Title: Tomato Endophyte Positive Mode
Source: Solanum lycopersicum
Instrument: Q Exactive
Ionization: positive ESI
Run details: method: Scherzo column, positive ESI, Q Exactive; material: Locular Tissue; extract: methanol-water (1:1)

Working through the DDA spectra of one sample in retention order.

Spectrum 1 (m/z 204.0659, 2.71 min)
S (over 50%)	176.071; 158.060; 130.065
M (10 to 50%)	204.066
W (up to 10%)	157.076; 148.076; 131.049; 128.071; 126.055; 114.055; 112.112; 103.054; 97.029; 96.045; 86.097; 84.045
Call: Fragment formulas: 176.071 C10H10NO2+, 158.060 C10H8NO+. Ion formula C11H10NO3+; adduct and structure open. Likely class: Quinolines and derivatives.

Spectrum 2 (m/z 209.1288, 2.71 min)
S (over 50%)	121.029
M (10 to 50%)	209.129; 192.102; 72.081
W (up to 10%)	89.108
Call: Ion formula C11H17N2O2+; adduct and structure open. Likely class: Benzene and substituted derivatives.

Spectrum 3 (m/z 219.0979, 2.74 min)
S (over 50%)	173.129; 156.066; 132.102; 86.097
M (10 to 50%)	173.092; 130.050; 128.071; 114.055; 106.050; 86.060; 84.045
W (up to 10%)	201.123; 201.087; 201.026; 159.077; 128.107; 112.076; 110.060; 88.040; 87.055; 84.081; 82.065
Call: Main product ions: 156.066 C7H10NO3+, 132.102 C6H14NO2+, 86.097 C5H12N+. Likely formula C8H14N2O5 ([M+H]+, ion C8H15N2O5+). Likely class: Carboxylic acids and derivatives.

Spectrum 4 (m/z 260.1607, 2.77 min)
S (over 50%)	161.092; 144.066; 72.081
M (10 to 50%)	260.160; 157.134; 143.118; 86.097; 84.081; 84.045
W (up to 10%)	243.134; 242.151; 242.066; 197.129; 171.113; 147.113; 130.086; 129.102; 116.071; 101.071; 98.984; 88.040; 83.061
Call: Fragment formulas: 161.092 C6H13N2O3+, 144.066 C6H10NO3+, 84.045 C4H6NO+, 72.081 C4H10N+. Likely formula C11H21N3O4 ([M+H]+, ion C11H22N3O4+). Likely class: Carboxylic acids and derivatives.
Structure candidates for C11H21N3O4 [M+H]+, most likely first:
  COC(=O)C(CCC(N)=O)NC(=O)C(N)C(C)C (in silico), p=0.14
  something else, p=0.86

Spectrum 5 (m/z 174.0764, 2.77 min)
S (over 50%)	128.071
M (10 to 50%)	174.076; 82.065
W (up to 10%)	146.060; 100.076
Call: Likely formula C7H11NO4 ([M+H]+, ion C7H12NO4+). Likely class: Carboxylic acids and derivatives.

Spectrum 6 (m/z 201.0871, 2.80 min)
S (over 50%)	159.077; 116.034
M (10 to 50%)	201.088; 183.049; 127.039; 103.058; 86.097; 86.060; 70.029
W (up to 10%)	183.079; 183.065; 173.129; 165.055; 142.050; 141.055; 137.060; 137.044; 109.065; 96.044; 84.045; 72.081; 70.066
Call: Ion formula C8H13N2O4+; adduct and structure open.

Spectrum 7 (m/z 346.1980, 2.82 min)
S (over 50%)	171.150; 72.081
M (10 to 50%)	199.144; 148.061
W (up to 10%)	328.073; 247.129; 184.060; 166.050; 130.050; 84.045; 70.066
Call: Fragment formulas: 171.150 C9H19N2O+, 72.081 C4H10N+. Likely formula C15H27N3O6 ([M+H]+, ion C15H28N3O6+). Likely class: Polypeptides.
Structure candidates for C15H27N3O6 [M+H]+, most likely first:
  Val-Val-Glu, CC(C)C(N)C(=O)NC(C(=O)NC(CCC(=O)O)C(=O)O)C(C)C, p=0.55
  something else, p=0.45

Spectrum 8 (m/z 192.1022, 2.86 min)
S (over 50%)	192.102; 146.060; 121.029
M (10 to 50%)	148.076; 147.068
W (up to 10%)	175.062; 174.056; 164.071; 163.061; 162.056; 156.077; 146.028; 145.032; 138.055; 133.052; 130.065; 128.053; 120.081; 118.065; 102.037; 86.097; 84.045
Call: Ion formula C11H14NO2+; adduct and structure open.

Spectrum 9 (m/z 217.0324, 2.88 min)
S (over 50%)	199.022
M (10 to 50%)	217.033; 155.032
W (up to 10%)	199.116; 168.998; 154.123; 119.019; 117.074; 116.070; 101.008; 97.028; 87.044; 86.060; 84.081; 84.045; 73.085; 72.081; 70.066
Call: Peaks explained: 199.022 C6H8NaO6+, 155.032 C5H8NaO4+. Likely formula C6H10O7 ([M+Na]+, ion C6H10NaO7+).
Structure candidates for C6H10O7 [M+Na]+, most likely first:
  2,3,4,5-tetrahydroxy-6-oxohexanoic acid, O=CC(O)C(O)C(O)C(O)C(=O)O, p=0.32
  Glucuronic acid, O=C(O)C1OC(O)C(O)C(O)C1O, p=0.07
  beta-fructuronic acid, O=C(O)C1OC(O)(CO)C(O)C1O, p=0.04
  something else, p=0.57

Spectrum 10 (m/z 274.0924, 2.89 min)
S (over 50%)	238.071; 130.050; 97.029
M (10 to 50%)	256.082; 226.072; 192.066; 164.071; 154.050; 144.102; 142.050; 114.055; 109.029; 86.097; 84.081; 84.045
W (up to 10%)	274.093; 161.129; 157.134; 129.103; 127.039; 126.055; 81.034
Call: Ion formula C11H16NO7+; adduct and structure open. Likely class: Carboxylic acids and derivatives.
Structure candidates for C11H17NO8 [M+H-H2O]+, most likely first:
  N-Fructosyl pyroglutamate, O=C(O)C1CCC(=O)N1CC1(O)OC(CO)C(O)C1O, p=0.12
  O=C(O)C1CCC(=O)N1CC1(O)OCC(O)C(O)C1O, p=0.07
  O=C(CN1C(=O)CCC1C(=O)O)C(O)C(O)C(O)CO, p=0.04
  something else, p=0.77

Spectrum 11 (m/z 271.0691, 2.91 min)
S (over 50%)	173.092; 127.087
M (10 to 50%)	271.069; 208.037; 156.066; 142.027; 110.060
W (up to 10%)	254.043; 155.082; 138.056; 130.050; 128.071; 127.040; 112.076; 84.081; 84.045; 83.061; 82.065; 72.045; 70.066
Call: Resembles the [M+H]+ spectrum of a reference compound (O=C(O)CCC(NCCOP(=O)(O)O)C(=O)O, m/z 272.0530); the precursor differs by +HN -O. Formula C7H15N2O7P, [M+H]+. Treat the relationship as a lead only.

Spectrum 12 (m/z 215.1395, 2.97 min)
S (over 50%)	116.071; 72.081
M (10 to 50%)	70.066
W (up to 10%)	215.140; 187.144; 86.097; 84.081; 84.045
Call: Valylproline, C10H18N2O3, [M+H]+, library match (level 2). SMILES CC(C)C(N)C(=O)N1CCCC1C(=O)O Stereochemistry is not determined. Compound class: Carboxylic acids and derivatives.

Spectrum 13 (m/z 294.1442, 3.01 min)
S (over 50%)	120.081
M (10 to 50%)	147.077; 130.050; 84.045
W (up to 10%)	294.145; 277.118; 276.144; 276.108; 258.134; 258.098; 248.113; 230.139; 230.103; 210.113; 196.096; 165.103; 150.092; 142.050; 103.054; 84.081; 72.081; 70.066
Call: Characteristic ions: 120.081 phenylalanine immonium. Level 3: C14H19N3O4 | [M+H]+ | Phe-Gln or isomer | NC(=O)CCC(NC(=O)C(N)Cc1ccccc1)C(=O)O. Belongs to Carboxylic acids and derivatives.

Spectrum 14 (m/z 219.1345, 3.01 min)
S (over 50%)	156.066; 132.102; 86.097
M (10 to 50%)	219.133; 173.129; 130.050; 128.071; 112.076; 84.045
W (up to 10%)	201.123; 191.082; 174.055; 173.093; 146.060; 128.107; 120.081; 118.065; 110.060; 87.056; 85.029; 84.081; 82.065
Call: Peaks explained: 132.102 C6H14NO2+, 86.097 C5H12N+. Likely formula C9H18N2O4 ([M+H]+, ion C9H19N2O4+). Likely class: Carboxylic acids and derivatives.

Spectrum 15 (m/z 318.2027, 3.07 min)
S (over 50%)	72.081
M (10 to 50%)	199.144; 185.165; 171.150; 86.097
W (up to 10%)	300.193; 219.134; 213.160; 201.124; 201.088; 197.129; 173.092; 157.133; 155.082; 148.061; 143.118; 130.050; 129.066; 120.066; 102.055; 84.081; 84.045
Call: Likely formula C14H27N3O5 ([M+H]+, ion C14H28N3O5+). Likely class: Polypeptides.

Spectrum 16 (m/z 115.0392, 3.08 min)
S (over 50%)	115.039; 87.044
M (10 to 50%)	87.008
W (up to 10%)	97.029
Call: Ion formula C5H7O3+; adduct and structure open.

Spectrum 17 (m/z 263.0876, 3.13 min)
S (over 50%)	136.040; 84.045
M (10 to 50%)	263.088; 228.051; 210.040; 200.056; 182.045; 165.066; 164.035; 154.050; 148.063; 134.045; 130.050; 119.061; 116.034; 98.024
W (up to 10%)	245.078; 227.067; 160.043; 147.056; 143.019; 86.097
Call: Likely formula C9H14N2O7 ([M+H]+, ion C9H15N2O7+). Likely class: Carboxylic acids and derivatives.
Structure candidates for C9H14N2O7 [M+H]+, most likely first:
  NC(=O)CCC(NC(=O)C(O)CC(=O)O)C(=O)O (in silico), p=0.16
  NC(CCC(=O)O)C(=O)NC(CC(=O)O)C(=O)O, p=0.07
  something else, p=0.77

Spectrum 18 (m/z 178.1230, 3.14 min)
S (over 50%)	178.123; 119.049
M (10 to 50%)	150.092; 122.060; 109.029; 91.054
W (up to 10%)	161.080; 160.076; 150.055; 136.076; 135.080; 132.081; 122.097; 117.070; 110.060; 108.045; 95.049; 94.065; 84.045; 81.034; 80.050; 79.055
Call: Assigned ions: 122.060 C7H8NO+, 119.049 C8H7O+, 91.054 C7H7+. Ion formula C11H16NO+; adduct and structure open.

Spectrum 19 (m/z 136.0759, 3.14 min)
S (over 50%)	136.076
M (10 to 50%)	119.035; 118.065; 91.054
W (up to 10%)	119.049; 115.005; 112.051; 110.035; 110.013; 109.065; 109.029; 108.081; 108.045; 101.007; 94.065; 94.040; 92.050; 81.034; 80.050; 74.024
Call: Ion formula C8H10NO+; adduct and structure open.

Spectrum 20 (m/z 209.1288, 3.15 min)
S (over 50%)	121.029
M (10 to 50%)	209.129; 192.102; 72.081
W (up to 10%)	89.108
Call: Peaks explained: 192.102 C11H14NO2+, 121.029 C7H5O2+, 89.108 C4H13N2+, 72.081 C4H10N+. Ion formula C11H17N2O2+; adduct and structure open. Likely class: Benzene and substituted derivatives.

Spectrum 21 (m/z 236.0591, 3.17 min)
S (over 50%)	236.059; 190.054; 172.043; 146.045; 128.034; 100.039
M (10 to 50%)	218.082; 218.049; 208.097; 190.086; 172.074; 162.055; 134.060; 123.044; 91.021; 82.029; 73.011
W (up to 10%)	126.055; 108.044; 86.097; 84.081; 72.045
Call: Ion formula C8H14NO5S+; adduct and structure open. Likely class: Carboxylic acids and derivatives.

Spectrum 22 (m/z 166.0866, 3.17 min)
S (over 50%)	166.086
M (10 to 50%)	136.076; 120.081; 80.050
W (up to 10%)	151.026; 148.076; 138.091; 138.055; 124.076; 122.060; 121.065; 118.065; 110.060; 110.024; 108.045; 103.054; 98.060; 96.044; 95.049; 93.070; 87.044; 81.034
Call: Ion formula C9H12NO2+; adduct and structure open.

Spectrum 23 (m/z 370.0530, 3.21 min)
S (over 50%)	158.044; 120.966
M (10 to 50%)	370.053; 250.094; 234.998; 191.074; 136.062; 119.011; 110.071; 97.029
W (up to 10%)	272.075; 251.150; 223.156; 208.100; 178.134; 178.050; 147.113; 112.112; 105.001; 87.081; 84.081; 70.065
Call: Diagnostic: 136.062 protonated adenine. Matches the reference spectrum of adenosine 5'-monophosphate. Formula C10H14N5O7P, ion [M+Na]+, structure Nc1ncnc2c1ncn2C1OC(COP(=O)(O)O)C(O)C1O. Compound class: Purine nucleotides.

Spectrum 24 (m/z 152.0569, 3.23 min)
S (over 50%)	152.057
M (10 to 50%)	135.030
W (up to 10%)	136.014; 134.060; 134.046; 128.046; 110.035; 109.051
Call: The precursor loses H3N (ammonia) to 135.030. [M+H]+ of guanine (C5H5N5O); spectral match. Nc1nc(O)c2[nH]cnc2n1. Class: Imidazopyrimidines.

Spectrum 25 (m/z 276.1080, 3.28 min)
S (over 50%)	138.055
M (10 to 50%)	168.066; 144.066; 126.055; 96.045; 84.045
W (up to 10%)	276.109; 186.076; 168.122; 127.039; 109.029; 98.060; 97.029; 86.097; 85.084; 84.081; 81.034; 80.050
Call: Peaks explained: 144.066 C6H10NO3+, 138.055 C7H8NO2+, 126.055 C6H8NO2+, 84.045 C4H6NO+. Ion formula C11H18NO7+; adduct and structure open. Likely class: Organooxygen compounds.
